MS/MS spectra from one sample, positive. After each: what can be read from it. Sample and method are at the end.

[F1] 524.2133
strong (>30%): 137.0598 [C8H9O2+]
medium (5-30%): 147.0443 [C9H7O2+] 161.0601 [C10H9O2+] 163.0757 [C10H11O2+] 173.0600 [C11H9O2+] 181.0497 [C9H9O4+] 277.0857 [C18H13O3+] 297.1131 [C18H17O4+] 309.1128 327.1217
weak (<5%): 85.0290 149.0599 [C9H9O2+] 162.0683 179.0699 191.0702 203.0718 265.0864 [C17H13O3+] 279.1013 [C18H15O3+] 315.1221 342.7697 348.1883 424.5214
Call: C25H34NO11+; most likely C25H30O11 as [M+NH4]+. No structure assigned. (p = 0.99). RT 221 s.
Candidates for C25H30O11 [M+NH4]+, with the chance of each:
  COc1cc(C2Oc3c(OC4OC(CO)C(O)C(O)C4O)cc(C=CCO)cc3C2CO)ccc1O: 6%
  COc1cc(C2Oc3cc(C=CCO)ccc3OC2CO)ccc1OC1OC(CO)C(O)C(O)C1O (in silico): 4%
  none of these: 90%

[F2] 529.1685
strong (>30%): 529.1686 [C25H30NaO11+ (precursor)]
medium (5-30%): 499.1557 511.1584 [C25H28NaO10+ (H2O lost)]
weak (<5%): 62.0378 185.0424 [C6H10NaO5+] 192.9489 367.1182 [C21H19O6+]
Call: C25H30NaO11+; most likely C25H30O11 as [M+Na]+. No structure assigned. (p = 0.99). RT 226 s.

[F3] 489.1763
strong (>30%): 137.0599 [C8H9O2+] 161.0598 [C10H9O2+] 297.1123 [C18H17O4+]
medium (5-30%): 85.0290 [C4H5O2+] 131.0492 [C9H7O+] 147.0443 [C9H7O2+] 163.0752 173.0598 [C11H9O2+] 277.0863 [C18H13O3+] 309.1125 [C19H17O4+]
weak (<5%): 127.0389 145.0494 162.0674 185.0604 [C12H9O2+] 203.0703 249.0928 251.1065 [C17H15O2+] 259.0757 [C18H11O2+] 263.1076 [C18H15O2+] 265.0870 [C17H13O3+] 279.1025 [C18H15O3+] 291.1020 [C19H15O3+]
Call: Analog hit: Dehydrodiconiferyl alcohol 4-O-beta-D-glucopyranoside | COc1cc(C2Oc3c(OC)cc(C=CCO)cc3C2CO)ccc1OC1OC(CO)C(O)C(O)C1O | [M+H-H2O]+ | delta -14.0157 | -CH2. Ion formula C25H29O10+. The scaffold is a hypothesis. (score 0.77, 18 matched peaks). RT 224 s.

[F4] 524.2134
strong (>30%): 137.0599 [C8H9O2+] 297.1126 [C18H17O4+]
medium (5-30%): 147.0443 [C9H7O2+] 161.0598 [C10H9O2+] 163.0756 [C10H11O2+] 173.0600 [C11H9O2+] 181.0500 [C9H9O4+] 277.0869 [C18H13O3+] 279.1026 [C18H15O3+] 309.1117 315.1221 327.1226 [C19H19O5+] 335.0072 335.0463
weak (<5%): 56.9369 85.0289 116.9068 131.0501 191.0702 [C11H11O3+] 203.0708 363.2899 426.3339
Call: C25H34NO11+; most likely C25H30O11 as [M+NH4]+. No structure assigned. (p = 0.98). RT 221 s.
Candidates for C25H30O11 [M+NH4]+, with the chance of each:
  COc1cc(C2Oc3c(OC4OC(CO)C(O)C(O)C4O)cc(C=CCO)cc3C2CO)ccc1O: 6%
  COc1cc(C2Oc3cc(C=CCO)ccc3OC2CO)ccc1OC1OC(CO)C(O)C(O)C1O (in silico): 4%
  none of these: 90%

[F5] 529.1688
strong (>30%): 529.1684 [C25H30NaO11+ (precursor)]
medium (5-30%): 499.1582 [C24H28NaO10+ (CH2O lost)] 511.1578 [C25H28NaO10+ (H2O lost)]
weak (<5%): 61.9561 85.1205 185.0429 [C6H10NaO5+] 349.1033 367.1156 [C19H20NaO6+] 406.9766
Call: C25H30NaO11+; most likely C25H30O11 as [M+Na]+. No structure assigned. (p = 0.99). RT 222 s.

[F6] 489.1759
strong (>30%): 137.0598 [C8H9O2+] 161.0595 [C10H9O2+]
medium (5-30%): 85.0289 [C4H5O2+] 131.0495 [C9H7O+] 147.0445 [C9H7O2+] 161.0466 163.0752 [C10H11O2+] 173.0596 [C11H9O2+] 185.0599 [C12H9O2+] 265.0871 [C17H13O3+] 277.0853 297.1115 309.1133 [C19H17O4+]
weak (<5%): 97.0294 118.1466 251.1070 256.7644 279.1017 [C18H15O3+] 334.9430 384.8050 453.8700
Call: The ion is C25H29O10+. (p = 1.00). RT 217 s.

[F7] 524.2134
strong (>30%): 137.0598 [C8H9O2+] 297.1117 [C18H17O4+]
medium (5-30%): 147.0442 [C9H7O2+] 161.0593 [C10H9O2+] 173.0601 [C11H9O2+] 279.1029 [C18H15O3+] 309.1118 327.1221 334.9911 335.0261
weak (<5%): 63.9946 149.0602 [C9H9O2+] 163.0752 191.0706 265.0870 [C17H13O3+] 277.0861 [C18H13O3+] 291.1004 315.1223 [C18H19O5+] 335.0878 359.0958 463.7563 484.4865
Call: C25H34NO11+; most likely C25H30O11 as [M+NH4]+. No structure assigned. (p = 0.98). RT 220 s.
Candidates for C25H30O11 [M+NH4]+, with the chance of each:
  COc1cc(C2Oc3c(OC4OC(CO)C(O)C(O)C4O)cc(C=CCO)cc3C2CO)ccc1O: 6%
  COc1cc(C2Oc3cc(C=CCO)ccc3OC2CO)ccc1OC1OC(CO)C(O)C(O)C1O (in silico): 4%
  none of these: 90%

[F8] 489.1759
strong (>30%): 137.0597 [C8H9O2+] 161.0597 [C10H9O2+] 297.1121 [C18H17O4+]
medium (5-30%): 85.0290 [C4H5O2+] 131.0493 [C9H7O+] 147.0438 [C9H7O2+] 163.0756 [C10H11O2+] 173.0601 [C11H9O2+] 277.0855 [C18H13O3+] 309.1128 [C19H17O4+] 335.0350
weak (<5%): 146.1163 169.0783 185.0597 247.0752 249.0923 251.1062 265.0862 279.1024 [C18H15O3+] 291.1005 327.1219 334.9977
Call: The ion is C25H29O10+. (p = 1.00). RT 219 s.

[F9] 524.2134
strong (>30%): 137.0598 [C8H9O2+] 297.1123 [C18H17O4+]
medium (5-30%): 147.0440 [C9H7O2+] 161.0599 [C10H9O2+] 163.0754 [C10H11O2+] 173.0597 [C11H9O2+] 277.0860 [C18H13O3+] 309.1115 315.1224 [C18H19O5+] 327.1224 [C19H19O5+]
weak (<5%): 65.0009 85.0289 [C4H5O2+] 149.0593 179.0698 193.0869 204.0202 235.0260 265.0865 279.1011
Call: C25H34NO11+; most likely C25H30O11 as [M+NH4]+. No structure assigned. (p = 0.99). RT 223 s.
Candidates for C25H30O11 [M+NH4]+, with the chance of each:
  COc1cc(C2Oc3c(OC4OC(CO)C(O)C(O)C4O)cc(C=CCO)cc3C2CO)ccc1O: 6%
  COc1cc(C2Oc3cc(C=CCO)ccc3OC2CO)ccc1OC1OC(CO)C(O)C(O)C1O (in silico): 4%
  none of these: 90%

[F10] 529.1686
strong (>30%): 529.1688 [C25H30NaO11+ (precursor)]
medium (5-30%): 335.0247 499.1591 [C24H28NaO10+ (CH2O lost)] 511.1590 [C25H28NaO10+ (H2O lost)]
weak (<5%): 82.9104 82.9177 181.0059 185.0433 [C6H10NaO5+] 254.1775 334.9863 470.4739
Call: C25H30NaO11+; most likely C25H30O11 as [M+Na]+. No structure assigned. Likely class: 2-arylbenzofuran flavonoids. (p = 0.94). RT 219 s.

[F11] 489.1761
strong (>30%): 137.0598 [C8H9O2+] 161.0598 [C10H9O2+] 297.1124 [C18H17O4+]
medium (5-30%): 85.0290 [C4H5O2+] 131.0495 [C9H7O+] 147.0442 [C9H7O2+] 163.0752 173.0599 [C11H9O2+] 277.0862 [C18H13O3+] 279.1021 [C18H15O3+] 309.1123 [C19H17O4+]
weak (<5%): 97.0287 127.0390 162.0677 185.0596 [C12H9O2+] 203.0701 249.0920 [C17H13O2+] 251.1083 259.0764 [C18H11O2+] 265.0856 [C17H13O3+] 277.0586 291.1026 [C19H15O3+]
Call: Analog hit: Dehydrodiconiferyl alcohol 4-O-beta-D-glucopyranoside | COc1cc(C2Oc3c(OC)cc(C=CCO)cc3C2CO)ccc1OC1OC(CO)C(O)C(O)C1O | [M+H-H2O]+ | delta -14.0157 | -CH2. Ion formula C25H29O10+. Treat the relationship as a lead only. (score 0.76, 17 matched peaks). RT 225 s.

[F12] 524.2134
strong (>30%): 137.0598 [C8H9O2+] 297.1124 [C18H17O4+]
medium (5-30%): 85.0290 [C4H5O2+] 131.0491 [C9H7O+] 147.0441 [C9H7O2+] 149.0594 [C9H9O2+] 161.0598 [C10H9O2+] 163.0755 [C10H11O2+] 173.0600 [C11H9O2+] 277.0854 309.1113 315.1232 [C18H19O5+] 327.1230 [C19H19O5+]
weak (<5%): 180.0710 191.0711 203.0698 265.0877 269.1192 279.1030 [C18H15O3+] 291.1001 297.0814 502.1516
Call: C25H34NO11+; most likely C25H30O11 as [M+NH4]+. No structure assigned. (p = 0.99). RT 225 s.
Candidates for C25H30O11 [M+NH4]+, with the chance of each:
  COc1cc(C2Oc3c(OC4OC(CO)C(O)C(O)C4O)cc(C=CCO)cc3C2CO)ccc1O: 6%
  COc1cc(C2Oc3cc(C=CCO)ccc3OC2CO)ccc1OC1OC(CO)C(O)C(O)C1O (in silico): 4%
  none of these: 90%

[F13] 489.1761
strong (>30%): 137.0598 [C8H9O2+] 161.0598 [C10H9O2+]
medium (5-30%): 85.0291 [C4H5O2+] 131.0492 [C9H7O+] 147.0441 [C9H7O2+] 163.0753 [C10H11O2+] 173.0599 [C11H9O2+] 185.0600 [C12H9O2+] 277.0860 [C18H13O3+] 279.1020 [C18H15O3+] 297.1124 [C18H17O4+] 309.1124 [C19H17O4+]
weak (<5%): 97.0291 149.0594 162.0678 203.0704 237.0909 247.0749 251.1073 265.0863 291.1046 335.0201
Call: The ion is C25H29O10+. (p = 1.00). RT 221 s.

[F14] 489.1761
strong (>30%): 137.0598 [C8H9O2+] 161.0598 [C10H9O2+]
medium (5-30%): 85.0291 [C4H5O2+] 131.0494 [C9H7O+] 147.0440 [C9H7O2+] 163.0753 173.0601 [C11H9O2+] 277.0863 [C18H13O3+] 297.1124 [C18H17O4+] 309.1126 [C19H17O4+]
weak (<5%): 127.0389 149.0601 162.0681 185.0601 [C12H9O2+] 203.0703 219.0800 [C16H11O+] 249.0923 [C17H13O2+] 251.1058 259.0739 265.0864 [C17H13O3+] 279.1016 [C18H15O3+] 291.1007
Call: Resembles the [M+H-H2O]+ spectrum of Dehydrodiconiferyl alcohol 4-O-beta-D-glucopyranoside (COc1cc(C2Oc3c(OC)cc(C=CCO)cc3C2CO)ccc1OC1OC(CO)C(O)C(O)C1O, m/z 503.1912); the precursor differs by -CH2. Ion formula C25H29O10+. The link is tentative. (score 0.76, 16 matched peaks). RT 220 s.

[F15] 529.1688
strong (>30%): 529.1683 [C25H30NaO11+ (precursor)]
medium (5-30%): 499.1571 [C24H28NaO10+ (CH2O lost)] 511.1568 [C25H28NaO10+ (H2O lost)]
weak (<5%): 185.0424 [C6H10NaO5+] 197.8609 349.1051 [C19H18NaO5+] 367.1154 [C19H20NaO6+] 398.1449
Call: C25H30NaO11+; most likely C25H30O11 as [M+Na]+. No structure assigned. (p = 0.99). RT 223 s.

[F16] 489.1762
strong (>30%): 137.0598 [C8H9O2+] 161.0598 [C10H9O2+] 297.1122 [C18H17O4+]
medium (5-30%): 85.0291 [C4H5O2+] 131.0494 [C9H7O+] 147.0443 [C9H7O2+] 163.0756 173.0600 [C11H9O2+] 277.0860 [C18H13O3+] 279.1007 309.1119 [C19H17O4+]
weak (<5%): 97.0290 127.0391 162.0677 185.0597 [C12H9O2+] 203.0709 247.0745 249.0915 [C17H13O2+] 251.1058 259.0756 [C18H11O2+] 265.0862 [C17H13O3+] 291.1024 [C19H15O3+]
Call: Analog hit: Dehydrodiconiferyl alcohol 4-O-beta-D-glucopyranoside | COc1cc(C2Oc3c(OC)cc(C=CCO)cc3C2CO)ccc1OC1OC(CO)C(O)C(O)C1O | [M+H-H2O]+ | delta -14.0157 | -CH2. Ion formula C25H29O10+. The scaffold is a hypothesis. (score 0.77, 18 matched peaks). RT 224 s.

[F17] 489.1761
strong (>30%): 137.0598 [C8H9O2+] 161.0597 [C10H9O2+] 297.1122 [C18H17O4+]
medium (5-30%): 85.0290 [C4H5O2+] 131.0495 [C9H7O+] 147.0441 [C9H7O2+] 163.0756 173.0598 [C11H9O2+] 185.0597 [C12H9O2+] 277.0860 [C18H13O3+] 279.1010 309.1122 [C19H17O4+]
weak (<5%): 97.0289 127.0389 162.0680 203.0702 247.0749 [C17H11O2+] 249.0900 251.1062 [C17H15O2+] 259.0753 [C18H11O2+] 265.0861 [C17H13O3+] 291.1015 [C19H15O3+]
Call: Level 3: related to the [M+H-H2O]+ ion of Dehydrodiconiferyl alcohol 4-O-beta-D-glucopyranoside, COc1cc(C2Oc3c(OC)cc(C=CCO)cc3C2CO)ccc1OC1OC(CO)C(O)C(O)C1O, with -CH2 (-14.0157 Da). Ion formula C25H29O10+. Treat the relationship as a lead only. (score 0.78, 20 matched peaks). RT 226 s.

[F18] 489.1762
strong (>30%): 137.0598 [C8H9O2+] 161.0598 [C10H9O2+]
medium (5-30%): 85.0290 [C4H5O2+] 131.0492 [C9H7O+] 147.0441 [C9H7O2+] 163.0757 [C10H11O2+] 173.0600 [C11H9O2+] 265.0870 [C17H13O3+] 277.0859 [C18H13O3+] 279.1006 297.1120 [C18H17O4+] 309.1124 [C19H17O4+]
weak (<5%): 97.0287 127.0395 145.0500 149.0600 162.0675 185.0601 203.0699 249.0913 259.0756 291.1013
Call: The ion is C25H29O10+. (p = 1.00). RT 222 s.

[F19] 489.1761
strong (>30%): 137.0598 [C8H9O2+] 161.0598 [C10H9O2+] 297.1123 [C18H17O4+]
medium (5-30%): 85.0292 [C4H5O2+] 131.0493 [C9H7O+] 147.0441 [C9H7O2+] 163.0755 [C10H11O2+] 173.0598 [C11H9O2+] 277.0863 [C18H13O3+] 309.1119 [C19H17O4+]
weak (<5%): 127.0392 149.0599 162.0673 185.0598 [C12H9O2+] 203.0696 249.0915 251.1067 259.0761 265.0865 [C17H13O3+] 279.1017 291.1014 334.9989
Call: The ion is C25H29O10+. (p = 1.00). RT 223 s.

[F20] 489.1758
strong (>30%): 137.0599 [C8H9O2+] 161.0600 [C10H9O2+] 297.1118 [C18H17O4+]
medium (5-30%): 85.0290 [C4H5O2+] 131.0494 [C9H7O+] 147.0440 [C9H7O2+] 163.0753 [C10H11O2+] 173.0602 [C11H9O2+] 185.0600 [C12H9O2+] 277.0853 279.1015 [C18H15O3+] 291.1017 [C19H15O3+] 309.1124 [C19H17O4+] 335.0000 335.0401 [C15H11O9+]
weak (<5%): 97.0286 203.0691 211.0949 245.8041 251.1085 265.0869 423.7154
Call: The ion is C25H29O10+. (p = 1.00). RT 218 s.

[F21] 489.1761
strong (>30%): 137.0598 [C8H9O2+] 161.0598 [C10H9O2+] 297.1122 [C18H17O4+]
medium (5-30%): 85.0290 [C4H5O2+] 131.0494 [C9H7O+] 147.0443 [C9H7O2+] 163.0758 173.0596 [C11H9O2+] 277.0858 [C18H13O3+] 279.1018 [C18H15O3+] 309.1128 [C19H17O4+]
weak (<5%): 97.0290 127.0393 149.0602 162.0676 185.0602 [C12H9O2+] 251.1057 259.0740 265.0855 [C17H13O3+] 291.1027 [C19H15O3+] 334.9878 335.0328
Call: Level 3: related to the [M+H-H2O]+ ion of Dehydrodiconiferyl alcohol 4-O-beta-D-glucopyranoside, COc1cc(C2Oc3c(OC)cc(C=CCO)cc3C2CO)ccc1OC1OC(CO)C(O)C(O)C1O, with -CH2 (-14.0157 Da). That gives C25H29O10+. The link is tentative. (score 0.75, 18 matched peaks). RT 220 s.

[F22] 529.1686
strong (>30%): 529.1685 [C25H30NaO11+ (precursor)]
medium (5-30%): 499.1605 511.1588 [C25H28NaO10+ (H2O lost)]
weak (<5%): 185.0418 [C6H10NaO5+] 210.0180 300.9312
Call: C25H30NaO11+; most likely C25H30O11 as [M+Na]+. No structure assigned. (p = 0.98). RT 220 s.

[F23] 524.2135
strong (>30%): 137.0598 [C8H9O2+] 297.1127 [C18H17O4+]
medium (5-30%): 147.0440 [C9H7O2+] 161.0598 [C10H9O2+] 163.0756 [C10H11O2+] 173.0600 [C11H9O2+] 277.0860 [C18H13O3+] 309.1120 315.1228 [C18H19O5+] 327.1234 [C19H19O5+]
weak (<5%): 77.8864 85.0293 131.0497 149.0604 [C9H9O2+] 179.0707 181.0493 185.0595 205.9135 257.2547 279.1019 [C18H15O3+]
Call: C25H34NO11+; most likely C25H30O11 as [M+NH4]+. No structure assigned. (p = 0.99). RT 222 s.
Candidates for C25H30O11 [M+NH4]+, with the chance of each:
  COc1cc(C2Oc3c(OC4OC(CO)C(O)C(O)C4O)cc(C=CCO)cc3C2CO)ccc1O: 6%
  COc1cc(C2Oc3cc(C=CCO)ccc3OC2CO)ccc1OC1OC(CO)C(O)C(O)C1O (in silico): 4%
  none of these: 90%

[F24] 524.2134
strong (>30%): 137.0599 [C8H9O2+] 297.1123 [C18H17O4+]
medium (5-30%): 147.0444 [C9H7O2+] 161.0600 [C10H9O2+] 163.0755 [C10H11O2+] 173.0595 [C11H9O2+] 265.0861 [C17H13O3+] 309.1118 315.1232 [C18H19O5+] 327.1219
weak (<5%): 85.0288 131.0491 145.0502 149.0601 179.0703 191.0716 193.0851 219.1149 277.0855 [C18H13O3+] 279.1005 298.3434 322.2374
Call: C25H34NO11+; most likely C25H30O11 as [M+NH4]+. No structure assigned. (p = 0.99). RT 224 s.
Candidates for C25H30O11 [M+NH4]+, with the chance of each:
  COc1cc(C2Oc3c(OC4OC(CO)C(O)C(O)C4O)cc(C=CCO)cc3C2CO)ccc1O: 6%
  COc1cc(C2Oc3cc(C=CCO)ccc3OC2CO)ccc1OC1OC(CO)C(O)C(O)C1O (in silico): 4%
  none of these: 90%

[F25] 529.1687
strong (>30%): 529.1683 [C25H30NaO11+ (precursor)]
medium (5-30%): 499.1589 [C24H28NaO10+ (CH2O lost)] 511.1575 [C25H28NaO10+ (H2O lost)]
weak (<5%): 76.9975 185.0419 [C6H10NaO5+] 334.9945 335.0310 349.1028 367.1142 439.1771
Call: C25H30NaO11+; most likely C25H30O11 as [M+Na]+. No structure assigned. (p = 0.98). RT 224 s.

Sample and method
Organism or sample type: Euthamia graminifolia
MS platform: Orbitrap Fusion
Material: stem
Setting: botanical garden, adult live plants
Dataset: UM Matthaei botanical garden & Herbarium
Tags: Plant peptides
